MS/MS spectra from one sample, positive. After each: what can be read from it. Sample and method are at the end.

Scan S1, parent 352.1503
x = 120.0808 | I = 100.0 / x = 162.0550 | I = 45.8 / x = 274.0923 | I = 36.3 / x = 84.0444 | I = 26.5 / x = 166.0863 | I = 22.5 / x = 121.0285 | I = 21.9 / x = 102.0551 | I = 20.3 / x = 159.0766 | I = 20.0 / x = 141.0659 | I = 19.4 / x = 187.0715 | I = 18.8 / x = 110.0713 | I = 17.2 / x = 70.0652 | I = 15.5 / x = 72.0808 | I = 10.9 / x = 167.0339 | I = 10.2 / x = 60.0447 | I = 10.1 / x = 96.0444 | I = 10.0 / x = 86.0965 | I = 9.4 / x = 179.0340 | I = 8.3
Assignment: Main product ions: 166.0863 C9H12NO2+, 162.0550 C9H8NO2+, 120.0808 C8H10N+, 84.0444 C4H6NO+. Likely formula C16H21N3O6 ([M+H]+, ion C16H22N3O6+). Estimated probability 0.99. Retention 99 s.
Structure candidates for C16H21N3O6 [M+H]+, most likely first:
- Gly-Glu-Phe, NCC(=O)NC(CCC(=O)O)C(=O)NC(Cc1ccccc1)C(=O)O (0.12)
- Glu-Gly-Phe, NC(CCC(=O)O)C(=O)NCC(=O)NC(Cc1ccccc1)C(=O)O (0.03)
- other (0.85)

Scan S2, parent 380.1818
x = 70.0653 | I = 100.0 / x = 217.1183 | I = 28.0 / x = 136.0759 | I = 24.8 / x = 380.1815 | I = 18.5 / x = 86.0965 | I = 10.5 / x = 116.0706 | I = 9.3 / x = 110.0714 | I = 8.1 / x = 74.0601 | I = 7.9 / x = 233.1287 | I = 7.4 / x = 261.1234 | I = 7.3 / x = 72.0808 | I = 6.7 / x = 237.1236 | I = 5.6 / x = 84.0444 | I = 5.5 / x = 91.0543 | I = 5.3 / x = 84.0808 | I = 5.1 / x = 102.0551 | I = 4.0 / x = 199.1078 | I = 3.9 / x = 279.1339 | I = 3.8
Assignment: Assigned ions: 217.1183 C9H17N2O4+, 136.0759 C8H10NO+, 86.0965 C5H12N+, 70.0653 C4H8N+. Likely formula C18H25N3O6 ([M+H]+, ion C18H26N3O6+). Estimated probability 1.00. Retention 93 s.
Structure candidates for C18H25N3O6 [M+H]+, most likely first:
- Tyr-Pro-Thr, CC(O)C(NC(=O)C1CCCN1C(=O)C(N)Cc1ccc(O)cc1)C(=O)O (0.49)
- Thr-Pro-Tyr, CC(O)C(N)C(=O)N1CCCC1C(=O)NC(Cc1ccc(O)cc1)C(=O)O (0.04)
- other (0.47)

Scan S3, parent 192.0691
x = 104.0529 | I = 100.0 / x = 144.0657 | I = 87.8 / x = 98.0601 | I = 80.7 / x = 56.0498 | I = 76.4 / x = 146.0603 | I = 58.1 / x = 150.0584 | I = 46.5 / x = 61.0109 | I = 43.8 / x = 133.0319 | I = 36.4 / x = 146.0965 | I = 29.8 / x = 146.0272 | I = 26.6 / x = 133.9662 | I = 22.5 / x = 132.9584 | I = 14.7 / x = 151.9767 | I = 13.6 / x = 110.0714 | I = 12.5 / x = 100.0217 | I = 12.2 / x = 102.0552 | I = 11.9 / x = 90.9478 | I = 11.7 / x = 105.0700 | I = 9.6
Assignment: Losses: CH4S (methanethiol) to 144.0657. Putatively N-acetyl-dl-methionine (C7H13NO3S, [M+H]+): CSCCC(NC(C)=O)C(=O)O. Retention 92 s.

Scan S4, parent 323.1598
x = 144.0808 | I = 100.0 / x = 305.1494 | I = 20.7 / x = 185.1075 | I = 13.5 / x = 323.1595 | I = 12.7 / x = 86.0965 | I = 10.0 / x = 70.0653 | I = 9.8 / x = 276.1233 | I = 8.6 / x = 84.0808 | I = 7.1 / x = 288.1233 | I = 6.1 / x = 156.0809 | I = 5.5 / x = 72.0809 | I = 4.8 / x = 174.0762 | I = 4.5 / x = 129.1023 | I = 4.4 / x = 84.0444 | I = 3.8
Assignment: Assigned ions: 305.1494 C16H21N2O4+, 185.1075 C12H13N2+, 144.0808 C10H10N+. Likely formula C16H22N2O5 ([M+H]+, ion C16H23N2O5+). Estimated probability 0.94. Retention 96 s.
Structure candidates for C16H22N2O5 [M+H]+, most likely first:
- OCC1OC(O)C(NCCc2c[nH]c3ccccc23)C(O)C1O (in silico) (0.07)
- NCCc1cn(C2OC(CO)C(O)C(O)C2O)c2ccccc12 (0.06)
- OCC1OC(NCCc2c[nH]c3ccccc23)C(O)C(O)C1O (in silico) (0.03)
- other (0.84)

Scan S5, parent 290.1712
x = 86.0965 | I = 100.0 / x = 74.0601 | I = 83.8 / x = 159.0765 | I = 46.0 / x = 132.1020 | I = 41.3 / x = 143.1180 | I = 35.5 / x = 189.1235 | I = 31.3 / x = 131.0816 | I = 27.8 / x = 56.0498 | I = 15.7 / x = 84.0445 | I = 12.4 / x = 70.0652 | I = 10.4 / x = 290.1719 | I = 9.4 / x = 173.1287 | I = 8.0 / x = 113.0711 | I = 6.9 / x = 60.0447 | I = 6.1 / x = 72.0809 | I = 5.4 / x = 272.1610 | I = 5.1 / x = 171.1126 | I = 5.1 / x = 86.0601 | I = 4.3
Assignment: Main product ions: 86.0965 C5H12N+, 74.0601 C3H8NO+. Likely formula C12H23N3O5 ([M+H]+, ion C12H24N3O5+). Estimated probability 0.99. Retention 92 s.
Structure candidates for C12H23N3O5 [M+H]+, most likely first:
- Thr-Gly-Leu, CC(C)CC(NC(=O)CNC(=O)C(N)C(C)O)C(=O)O (0.29)
- Thr-Gly-Ile, CCC(C)C(NC(=O)CNC(=O)C(N)C(C)O)C(=O)O (0.13)
- other (0.58)

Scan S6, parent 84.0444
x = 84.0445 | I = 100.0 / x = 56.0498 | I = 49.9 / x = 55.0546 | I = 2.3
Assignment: The ion is C4H6NO+. Possibly formed in the source. Estimated probability 0.99. Retention 99 s.

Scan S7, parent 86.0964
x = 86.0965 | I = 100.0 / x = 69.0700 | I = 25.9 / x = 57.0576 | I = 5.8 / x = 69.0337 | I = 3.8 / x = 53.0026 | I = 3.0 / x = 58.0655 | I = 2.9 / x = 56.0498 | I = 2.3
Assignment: Main product ions: 69.0700 C5H9+, 58.0655 C3H8N+, 56.0498 C3H6N+. The ion is C5H12N+. Possibly formed in the source. Estimated probability 1.00. Retention 97 s.

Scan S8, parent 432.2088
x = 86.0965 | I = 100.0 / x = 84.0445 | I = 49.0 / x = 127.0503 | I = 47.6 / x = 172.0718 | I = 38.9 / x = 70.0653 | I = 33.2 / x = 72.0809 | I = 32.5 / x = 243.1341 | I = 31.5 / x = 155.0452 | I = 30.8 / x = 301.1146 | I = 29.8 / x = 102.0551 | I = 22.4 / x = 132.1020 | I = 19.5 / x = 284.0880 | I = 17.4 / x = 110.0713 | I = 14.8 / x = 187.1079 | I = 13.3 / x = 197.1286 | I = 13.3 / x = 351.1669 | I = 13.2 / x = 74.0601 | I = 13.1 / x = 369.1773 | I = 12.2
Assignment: Peaks explained: 172.0718 C6H10N3O3+, 127.0503 C5H7N2O2+, 86.0965 C5H12N+, 84.0445 C4H6NO+, 72.0809 C4H10N+, 70.0653 C4H8N+. Likely formula C17H29N5O8 ([M+H]+, ion C17H30N5O8+). Estimated probability 0.99. Retention 94 s.
Structure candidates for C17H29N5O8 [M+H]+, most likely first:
- CCC(C)C(NC(=O)C(CCC(=O)O)NC(=O)C(CC(N)=O)NC(=O)CN)C(=O)O (in silico) (0.06)
- CC(C)CC(NC(=O)C(CCC(=O)O)NC(=O)C(CC(N)=O)NC(=O)CN)C(=O)O (in silico) (0.05)
- other (0.89)

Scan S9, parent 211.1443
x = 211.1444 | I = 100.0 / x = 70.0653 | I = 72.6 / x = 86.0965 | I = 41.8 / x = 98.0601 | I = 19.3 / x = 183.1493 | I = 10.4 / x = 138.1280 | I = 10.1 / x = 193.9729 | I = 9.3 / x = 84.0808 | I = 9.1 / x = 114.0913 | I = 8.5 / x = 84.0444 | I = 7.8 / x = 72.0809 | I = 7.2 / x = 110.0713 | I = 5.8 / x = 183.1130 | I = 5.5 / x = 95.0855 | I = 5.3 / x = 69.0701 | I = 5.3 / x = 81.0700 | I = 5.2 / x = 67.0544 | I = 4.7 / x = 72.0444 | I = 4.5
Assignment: Main product ions: 86.0965 C5H12N+, 70.0653 C4H8N+. [M+H]+ of C11H18N2O2. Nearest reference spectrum Cyclo(proline-leucine), CC(C)CC1NC(=O)C2CCCN2C1=O; the fit is partial, so an isomer is as likely. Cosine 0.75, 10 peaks. Retention 95 s.

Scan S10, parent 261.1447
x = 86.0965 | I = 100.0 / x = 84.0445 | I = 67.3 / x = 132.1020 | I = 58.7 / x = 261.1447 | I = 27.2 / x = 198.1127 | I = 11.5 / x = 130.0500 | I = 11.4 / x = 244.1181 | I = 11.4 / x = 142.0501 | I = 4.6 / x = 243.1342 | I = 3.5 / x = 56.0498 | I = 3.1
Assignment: Diagnostic: 86.0965 leucine/isoleucine immonium. C11H20N2O5, seen as [M+H]+. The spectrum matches gamma-Glutamylleucine, CC(C)CC(N=C(O)CCC(N)C(=O)O)C(=O)O (MSI level 2). A positional isomer or stereoisomer could give the same spectrum. Retention 94 s.

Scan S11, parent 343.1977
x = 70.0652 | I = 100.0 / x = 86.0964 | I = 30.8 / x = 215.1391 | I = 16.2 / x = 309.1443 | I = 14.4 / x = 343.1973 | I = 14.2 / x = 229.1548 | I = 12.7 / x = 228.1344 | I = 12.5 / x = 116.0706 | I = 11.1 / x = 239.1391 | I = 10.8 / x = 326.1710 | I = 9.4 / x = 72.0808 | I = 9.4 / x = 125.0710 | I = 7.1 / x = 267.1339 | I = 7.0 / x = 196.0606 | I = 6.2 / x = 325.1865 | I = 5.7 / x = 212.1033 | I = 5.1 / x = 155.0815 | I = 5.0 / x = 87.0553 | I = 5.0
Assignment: Peaks explained: 229.1548 C11H21N2O3+, 228.1344 C10H18N3O3+, 215.1391 C10H19N2O3+, 116.0706 C5H10NO2+, 86.0964 C5H12N+, 70.0652 C4H8N+. Likely formula C15H26N4O5 ([M+H]+, ion C15H27N4O5+). Estimated probability 0.97. Retention 92 s.
Structure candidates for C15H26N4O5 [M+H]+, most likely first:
- Asn-Ile-Pro, CCC(C)C(NC(=O)C(N)CC(N)=O)C(=O)N1CCCC1C(=O)O (0.12)
- Asn-Leu-Pro, CC(C)CC(NC(=O)C(N)CC(N)=O)C(=O)N1CCCC1C(=O)O (0.05)
- other (0.83)

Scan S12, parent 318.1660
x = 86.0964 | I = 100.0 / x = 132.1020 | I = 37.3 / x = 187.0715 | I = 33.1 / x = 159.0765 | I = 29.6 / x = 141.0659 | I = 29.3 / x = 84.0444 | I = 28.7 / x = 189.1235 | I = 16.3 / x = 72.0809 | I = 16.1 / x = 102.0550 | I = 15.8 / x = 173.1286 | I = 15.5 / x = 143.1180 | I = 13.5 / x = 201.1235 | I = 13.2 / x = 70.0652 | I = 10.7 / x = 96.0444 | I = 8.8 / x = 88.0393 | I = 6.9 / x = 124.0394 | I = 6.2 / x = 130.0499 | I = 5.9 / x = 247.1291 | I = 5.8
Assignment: Peaks explained: 187.0715 C7H11N2O4+, 159.0765 C6H11N2O3+, 141.0659 C6H9N2O2+, 132.1020 C6H14NO2+, 86.0964 C5H12N+, 84.0444 C4H6NO+. Likely formula C13H23N3O6 ([M+H]+, ion C13H24N3O6+). Estimated probability 0.96. Retention 93 s.
Structure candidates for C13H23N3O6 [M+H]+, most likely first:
- Glu-Gly-Leu, CC(C)CC(NC(=O)CNC(=O)C(N)CCC(=O)O)C(=O)O (0.16)
- Glu-Gly-Ile, CCC(C)C(NC(=O)CNC(=O)C(N)CCC(=O)O)C(=O)O (0.08)
- other (0.76)

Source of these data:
Species: Mus musculus
Acquired on: Q Exactive
Method: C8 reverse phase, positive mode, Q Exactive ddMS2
Time: 89 days post infection
Treatment: Trypanosoma cruzi infection
Material: small intestine contents
Dataset: Mice GIMap Small-Intestine Positive
